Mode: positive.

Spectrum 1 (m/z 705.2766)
97.0291 2
123.0430 5
137.0614 7
138.0638 2
140.0479 6
151.0354 4
167.0802 2
181.0494 100 C9H9O4+
182.0520 12
199.0608 11 C9H11O5+
249.1167 2
258.1688 2
325.0929 5 C15H17O8+
327.1600 5 C20H23O4+
335.1544 2
343.1023 22 C15H19O9+
344.1125 4
351.2099 2
366.1202 2
465.2420 2
466.2496 3
705.2720 2 C35H45O15+ (precursor)
Identity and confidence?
The ion is C35H45O15+. RT = 199 s

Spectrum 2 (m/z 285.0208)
92.0497 5 C6H6N+ (piece *c1ccc(N)cc1)
108.0443 21 C6H6NO+
130.0171 4 C4H5ClN3+ (piece *Nc1ccc(Cl)nn1)
156.0113 100 C6H6NO2S+ (piece *S(=O)(=O)c1ccc(N)cc1)
157.0141 9
158.0070 2
196.0886 2
211.0990 1
283.1511 7
285.0205 52 C10H10ClN4O2S+ (precursor)
Identity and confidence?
C10H9ClN4O2S, seen as [M+H]+; assigned to Sulfachloropyridazine, Nc1ccc(S(=O)(=O)Nc2ccc(Cl)nn2)cc1. RT = 145 s.
Chance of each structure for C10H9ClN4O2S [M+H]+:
  Sulfachloropyridazine, Nc1ccc(S(=O)(=O)Nc2ccc(Cl)nn2)cc1: 91%
  Sulfaclozine, Nc1ccc(S(=O)(=O)Nc2cncc(Cl)n2)cc1: 4%
  other: 5%

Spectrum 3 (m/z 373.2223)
109.1017 8 C8H13+
121.1000 5
123.0800 7 C8H11O+
133.1011 100 C10H13+
134.1032 11
135.0824 16
135.1172 18 C10H15+
137.0957 67 C9H13O+
138.0995 6
145.0479 5
149.1318 16 C11H17+
151.1135 7
165.1247 8
173.1324 9 C13H17+
175.1462 8
191.1432 73 C13H19O+
192.1471 21
193.1583 14 C13H21O+
209.1532 73 C13H21O2+
210.1564 10
211.1707 42
250.1498 5
Which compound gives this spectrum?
Likely formula C19H32O7 ([M+H]+, ion C19H33O7+). RT = 170 s

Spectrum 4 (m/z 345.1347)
151.0343 6
152.0614 7
178.0817 7
181.0336 7
181.0587 10
199.0717 7
207.0840 13
211.0755 100 C14H11O2+
212.0805 12
225.0913 38 C15H13O2+
226.0956 12
245.0967 15 C18H13O+
246.0993 7
253.0855 7 C16H13O3+
263.1073 17 C18H15O2+
273.0915 9 C19H13O2+
281.1135 6
291.1018 18 C19H15O3+
292.1053 9
309.1130 29 C19H17O4+
310.1253 6
343.1839 6
Best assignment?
Likely formula C19H20O6 ([M+H]+, ion C19H21O6+). RT = 149 s.
Chance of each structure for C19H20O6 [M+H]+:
  carpinontriol B, O=C1CCc2ccc(O)c(c2)-c2cc(ccc2O)CC(O)C(O)C1O: 13%
  Carpinontriol A, O=C1CC(O)C(O)Cc2ccc(O)c(c2)-c2cc(ccc2O)CC1O: 11%
  O=C1CC(O)Cc2ccc(O)c(c2)-c2cc(ccc2O)CC(O)C1O: 4%
  other: 72%

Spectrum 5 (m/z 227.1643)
85.0661 6
99.0430 10
99.0765 9
109.1010 26 C8H13+
110.1049 8
121.1025 11
123.0819 20
127.0764 10
127.1113 28 C8H15O+
129.0866 8
133.1014 12 C10H13+
137.0961 12 C9H13O+
149.0966 7 C10H13O+
149.1347 15
151.1110 34 C10H15O+
167.1466 9
169.1220 21 C10H17O2+
170.1231 9
173.1329 14 C13H17+
191.1431 27 C13H19O+
209.1535 100 C13H21O2+
227.1638 35 C13H23O3+ (precursor)
Annotation?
Likely formula C13H22O3 ([M+H]+, ion C13H23O3+). RT = 164 s

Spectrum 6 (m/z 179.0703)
91.0526 5
92.0630 2
105.0736 6
118.0414 1
119.0489 12 C8H7O+
120.0572 1
121.1022 2
123.0436 3 C7H7O2+ (piece *c1ccc(O)c(OC)c1)
125.0598 2
133.0642 7 C9H9O+
136.0511 3 C8H8O2+•
136.9291 2
137.0233 3
138.0337 2
146.0334 4
146.0946 2
147.0435 26 C9H7O2+ coumaroyl acylium
161.0601 20 C10H9O2+
164.0494 4
179.0705 100 C10H11O3+ (precursor)
Best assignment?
[M+H]+ of Coniferyl aldehyde (C10H10O3); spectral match. COc1cc(C=CC=O)ccc1O. RT = 167 s

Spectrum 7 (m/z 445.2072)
95.0493 2
121.0644 2
133.0640 2
145.0493 2
145.1005 2
147.0782 2
159.0821 2
161.0959 1
171.1189 1
175.0759 4
187.1111 5 C13H15O+
189.0938 2
193.0855 5 C11H13O3+
199.1109 3 C14H15O+
211.1139 1
217.1213 4
219.1431 1
229.1235 2
247.1331 21 C15H19O3+
265.1441 100 C15H21O4+
266.1463 11
267.1520 2
What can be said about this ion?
[M+H]+ of C21H32O10; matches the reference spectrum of CC(C=CC1(O)C2(C)COC1(C)CC(OC1OC(CO)C(O)C(O)C1O)C2)=CC(=O)O. Isomers are not excluded. RT = 138 s

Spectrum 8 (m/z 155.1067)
81.0325 4 C5H5O+
81.0734 4
83.0487 5 C5H7O+
85.0235 6
93.0680 7
94.0441 5
95.0374 7
95.0853 81 C7H11+
96.0890 6
99.0450 10 C5H7O2+
109.1006 39 C8H13+
111.0830 11
113.0591 6 C6H9O2+
113.0962 5 C7H13O+
115.0420 7
119.0851 14 C9H11+
122.0508 6
126.0920 5
127.0785 5
127.1111 7 C8H15O+
137.0962 31 C9H13O+
155.1076 100 C9H15O2+ (precursor)
Best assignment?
Likely formula C9H14O2 ([M+H]+, ion C9H15O2+). RT = 201 s.
Chance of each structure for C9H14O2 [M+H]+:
  Octahydrocoumarin, trans-(-)-, O=C1CCC2CCCCC2O1: 33%
  5-pent-1-enyloxolan-2-one, CCCC=CC1CCC(=O)O1: 18%
  5-(3-methylbut-1-enyl)oxolan-2-one, CC(C)C=CC1CCC(=O)O1: 5%
  5-(2,2-dimethylcyclopropyl)oxolan-2-one, CC1(C)CC1C1CCC(=O)O1: 3%
  other: 41%

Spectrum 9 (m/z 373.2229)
85.0290 4 C4H5O2+
95.0823 3
107.0865 3 C8H11+
109.1006 14 C8H13+
119.0855 3 C9H11+
121.1044 4
123.0780 3
123.1182 2
124.0854 3
133.1017 7 C10H13+
135.1169 22 C10H15+
136.1212 3
137.0966 14 C9H13O+
139.1111 4 C9H15O+
144.0771 2
149.1335 5
151.1488 6 C11H19+
175.1479 14 C13H19+
193.1588 27 C13H21O+
194.1618 3
211.1693 100 C13H23O2+
212.1742 8
Which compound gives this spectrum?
C19H32O7, [M+H]+: CC1=C(CCC(C)OC2OC(CO)C(O)C(O)C2O)C(C)(C)CC(=O)C1 or an isomer (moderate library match). The spectrum does not separate it from 3,5,5-Trimethyl-4-[3-(beta-D-glucopyranosyloxy)butyl]-2-cyclohexene-1-one (CC1=CC(=O)CC(C)(C)C1CCC(C)OC1OC(CO)C(O)C(O)C1O). RT = 178 s

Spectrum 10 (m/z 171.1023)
79.0541 5 C6H7+
85.0612 5
93.0347 5
93.0708 5 C7H9+
97.0269 5
99.0439 33 C5H7O2+
100.0449 2
101.0232 20 C4H5O3+
107.0853 27 C8H11+
109.0651 3 C7H9O+
109.1014 2 C8H13+
111.0430 22
115.0402 5
117.0712 4
119.0360 3
125.0962 17 C8H13O+
129.0550 4 C6H9O3+
135.0810 6 C9H11O+
143.0705 2 C7H11O3+
153.0883 6
159.0729 3
171.1025 100 C9H15O3+ (precursor)
Identity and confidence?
The ion is C9H15O3+. Possibly formed in the source. RT = 231 s

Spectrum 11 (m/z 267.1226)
115.0547 3
128.0611 3
129.0701 4
131.0855 4 C10H11+
141.0680 3
144.0574 5
159.0794 11
170.0720 5
173.0617 3
174.0688 3
187.0751 11 C12H11O2+
188.0802 3
189.0515 3
189.0891 3
203.0704 4
204.0769 6
216.0810 3
219.1007 4 C13H15O3+
231.1013 5 C14H15O3+
249.1112 100 C14H17O4+
250.1155 19
267.1205 3 C14H19O5+ (precursor)
Which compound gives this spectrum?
The ion is C14H19O5+. Possibly formed in the source. RT = 152 s

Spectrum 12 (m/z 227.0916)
82.0413 3
110.0995 3
111.0834 3
113.0976 3
138.0314 4
140.0471 22 C7H8O3+•
142.0274 5
155.0705 79 C8H11O3+
157.1234 3
173.0799 9
179.0480 3
180.0759 4
181.0500 85 C9H9O4+
181.0866 6 C10H13O3+
182.0537 10
184.1340 4
193.1231 4
209.0807 35 C11H13O4+
209.1146 4
209.1626 3
211.1370 9
227.0911 100 C11H15O5+ (precursor)
Annotation?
Likely formula C11H14O5 ([M+H]+, ion C11H15O5+). RT = 128 s.
Chance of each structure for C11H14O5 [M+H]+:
  COc1cc(C(=O)CCO)cc(OC)c1O: 33%
  3-hydroxy-1-(2-hydroxy-4,5-dimethoxyphenyl)propan-1-one, COc1cc(O)c(C(=O)CCO)cc1OC: 15%
  3-hydroxy-1-(3-hydroxy-4,5-dimethoxyphenyl)propan-1-one, COc1cc(C(=O)CCO)cc(O)c1OC: 6%
  3-hydroxy-1-(2-hydroxy-4,6-dimethoxyphenyl)propan-1-one, COc1cc(O)c(C(=O)CCO)c(OC)c1: 3%
  other: 43%

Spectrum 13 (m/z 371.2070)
107.0831 14
109.0646 12 C7H9O+
113.0606 9 C6H9O2+
133.0716 9
133.1009 26 C10H13+
135.0803 12 C9H11O+
137.0971 52 C9H13O+
145.0480 11
149.1309 23
167.1052 12
173.1322 13 C13H17+
181.0850 9 C10H13O3+
191.1451 39
209.1544 100 C13H21O2+
255.0150 13
263.0672 9
297.0365 9
299.1414 10
339.1736 9
351.1762 15
369.1854 17
369.2258 56
Which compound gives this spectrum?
The ion is C19H31O7+. RT = 165 s

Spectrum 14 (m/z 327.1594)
109.0684 5
121.0648 5 C8H9O+
122.0353 6
131.0486 8 C9H7O+
133.0641 30 C9H9O+
135.0783 5
137.0600 100 C8H9O2+
138.0638 9
145.0634 10
147.0811 9 C10H11O+
151.0754 15 C9H11O2+
163.0757 60 C10H11O2+
164.0787 6
189.0897 7
203.1076 9 C13H15O2+
235.1120 5 C17H15O+
263.1064 8 C18H15O2+
295.1329 41 C19H19O3+
296.1330 10
325.1631 9
325.1957 9
327.1587 62 C20H23O4+ (precursor)
Which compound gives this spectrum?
The ion is C20H23O4+. RT = 170 s

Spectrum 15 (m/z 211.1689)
81.0688 11
91.0548 6 C7H7+
99.0441 36 C5H7O2+
99.0856 9
100.0455 11
105.0952 7
107.0854 8 C8H11+
109.0671 6
119.0812 7
123.0810 12 C8H11O+
123.1215 9
125.0602 8 C7H9O2+
133.1021 30 C10H13+
135.1169 100 C10H15+
136.1283 8
141.0855 8
153.1242 9
175.1460 56
180.0892 15
193.1233 9
193.1559 36
195.1260 7
Which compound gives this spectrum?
The ion is C13H23O2+. RT = 223 s.
Chance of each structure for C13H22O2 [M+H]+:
  Octahydro-2,5,5,8a-tetramethyl-7H-1-benzopyran-7-one, CC1CCC2C(C)(C)CC(=O)CC2(C)O1: 9%
  4-(4-hydroxy-2,6,6-trimethylcyclohexen-1-yl)butan-2-one, CC(=O)CCC1=C(C)CC(O)CC1(C)C: 4%
  other: 87%

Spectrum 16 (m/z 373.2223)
95.0876 9
99.0835 7
109.0287 8 C6H5O2+
109.1017 10 C8H13+
121.0993 11
123.1137 7
133.1006 38 C10H13+
134.1040 13
135.1173 18 C10H15+
137.0958 53 C9H13O+
149.1332 10 C11H17+
150.1336 9
151.1113 7 C10H15O+
153.1269 11 C10H17O+
175.1492 32 C13H19+
187.0473 8
191.1441 63 C13H19O+
192.1463 12
193.1574 54
209.1521 64
211.1688 100 C13H23O2+
301.1023 7
Best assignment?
Likely formula C19H32O7 ([M+H]+, ion C19H33O7+). RT = 169 s

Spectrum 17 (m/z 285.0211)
92.0505 3
108.0449 21 C6H6NO+
109.0454 1
130.0157 3
156.0112 100 C6H6NO2S+ (piece *S(=O)(=O)c1ccc(N)cc1)
157.0146 7
158.0089 2
196.0854 2
205.0927 1
283.1541 4
285.0206 47 C10H10ClN4O2S+ (precursor)
Best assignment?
C10H9ClN4O2S, seen as [M+H]+; assigned to Sulfachloropyridazine, Nc1ccc(S(=O)(=O)Nc2ccc(Cl)nn2)cc1. RT = 146 s.
Chance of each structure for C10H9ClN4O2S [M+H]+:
  Sulfachloropyridazine, Nc1ccc(S(=O)(=O)Nc2ccc(Cl)nn2)cc1: 91%
  Sulfaclozine, Nc1ccc(S(=O)(=O)Nc2cncc(Cl)n2)cc1: 4%
  other: 5%

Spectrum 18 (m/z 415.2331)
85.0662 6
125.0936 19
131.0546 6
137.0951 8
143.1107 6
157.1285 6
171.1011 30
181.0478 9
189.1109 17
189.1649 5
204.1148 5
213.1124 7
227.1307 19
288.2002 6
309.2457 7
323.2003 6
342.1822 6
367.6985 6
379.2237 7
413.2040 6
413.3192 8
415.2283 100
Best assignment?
Unassigned. RT = 249 s

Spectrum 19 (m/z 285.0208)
92.0489 5 C6H6N+ (piece *c1ccc(N)cc1)
108.0440 16 C6H6NO+
109.0472 1
130.0168 3
156.0112 100 C6H6NO2S+ (piece *S(=O)(=O)c1ccc(N)cc1)
157.0152 8
158.0078 3
196.0887 2
205.0909 1
211.0951 1
213.1119 1
283.1514 3
285.0217 58 C10H10ClN4O2S+ (precursor)
Annotation?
C10H9ClN4O2S, seen as [M+H]+; assigned to Sulfachloropyridazine, Nc1ccc(S(=O)(=O)Nc2ccc(Cl)nn2)cc1. RT = 147 s.
Chance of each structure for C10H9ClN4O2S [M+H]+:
  Sulfachloropyridazine, Nc1ccc(S(=O)(=O)Nc2ccc(Cl)nn2)cc1: 91%
  Sulfaclozine, Nc1ccc(S(=O)(=O)Nc2cncc(Cl)n2)cc1: 4%
  other: 5%

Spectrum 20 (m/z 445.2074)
85.0284 2 C4H5O2+
95.0503 2
111.0427 2
145.0633 2
145.0978 2
147.0790 3
159.0794 3
159.1167 2 C12H15+
175.0751 6 C11H11O2+
187.1130 3
189.0918 4 C12H13O2+
193.0868 10 C11H13O3+
194.0882 2
199.1137 4
201.1261 2
211.1115 4 C15H15O+
217.1211 3
229.1221 4 C15H17O2+
247.1344 18
248.1345 3
265.1436 100 C15H21O4+
266.1464 14
Annotation?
C21H32O10, [M+H]+, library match (level 2). SMILES CC(C=CC1(O)C2(C)COC1(C)CC(OC1OC(CO)C(O)C(O)C1O)C2)=CC(=O)O No standard was run, so an isomer is possible. RT = 139 s

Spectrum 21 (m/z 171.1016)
79.0542 11 C6H7+
81.0694 4 C6H9+
82.0714 3
83.0496 7 C5H7O+
83.0865 3 C6H11+
85.0647 12 C5H9O+
93.0282 3
93.0707 12 C7H9+
95.0493 4 C6H7O+
97.1026 12
99.0446 27 C5H7O2+
101.0242 27 C4H5O3+
107.0852 36 C8H11+
111.0440 20 C6H7O2+
115.0390 4 C5H7O3+
119.0242 3
119.0341 4
125.0949 21
135.0804 18 C9H11O+
143.1046 2
153.0905 5 C9H13O2+
171.1016 100 C9H15O3+ (precursor)
Identity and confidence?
The ion is C9H15O3+. Possibly formed in the source. RT = 231 s

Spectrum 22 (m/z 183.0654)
81.0701 3
90.9526 3
95.0492 29 C6H7O+
123.0441 97 C7H7O2+
123.0816 5
125.0234 6 C6H5O3+
126.0616 4
127.0714 3
137.0953 3
140.0493 24
142.0658 6
142.9482 3
149.0481 3
153.0520 9
154.0632 9
155.0707 84 C8H11O3+
159.9602 3
167.0245 3
167.1059 4
173.0820 4
177.9763 3
183.0658 100 C9H11O4+ (precursor)
Annotation?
Likely formula C9H10O4 ([M+H]+, ion C9H11O4+). RT = 144 s.
Chance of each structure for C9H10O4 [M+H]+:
  Syringaldehyde, COc1cc(C=O)cc(OC)c1O: 28%
  5-hydroxy-2,4-dimethoxybenzaldehyde, COc1cc(OC)c(C=O)cc1O: 3%
  4-hydroxy-2,5-dimethoxybenzaldehyde, COc1cc(C=O)c(OC)cc1O: 3%
  other: 66%

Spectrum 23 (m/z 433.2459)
83.0847 6 C6H11+
91.0550 3
97.1040 13
125.0957 19 C8H13O+
126.0993 11
153.0844 4
171.1014 8 C9H15O3+
189.1126 18 C9H17O4+
191.1170 4
227.1271 51 C12H19O4+
228.1333 4
245.1374 100 C12H21O5+
246.1426 9
247.1418 3
397.2238 26 C21H33O7+
398.2314 8
413.2142 3
415.2326 44 C21H35O8+
416.2313 7
431.1809 3
431.2115 5
431.2372 7
Identity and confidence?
Tentative composition C21H37O9+. RT = 249 s

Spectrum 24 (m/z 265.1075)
115.0568 6
117.0706 7 C9H9+
145.0634 25
146.0650 5
156.0576 6
173.0602 58 C11H9O2+
174.0626 5
187.0756 9 C12H11O2+
190.0614 31
191.0629 6
203.0705 26 C12H11O3+
205.0859 100 C12H13O3+
206.0970 9
207.0966 5
209.1165 19 C12H17O3+
217.0863 22 C13H13O3+
218.0867 5
223.0967 16 C12H15O4+
224.1071 4
235.0957 16 C13H15O4+
248.0984 4
249.1445 7
Which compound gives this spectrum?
The ion is C14H17O5+. RT = 175 s

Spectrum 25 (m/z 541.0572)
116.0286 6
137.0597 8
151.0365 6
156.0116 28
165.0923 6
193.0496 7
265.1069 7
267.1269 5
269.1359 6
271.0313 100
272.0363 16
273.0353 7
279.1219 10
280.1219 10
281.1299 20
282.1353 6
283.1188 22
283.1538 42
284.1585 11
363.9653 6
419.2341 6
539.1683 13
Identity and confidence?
No confident match or formula. RT = 131 s
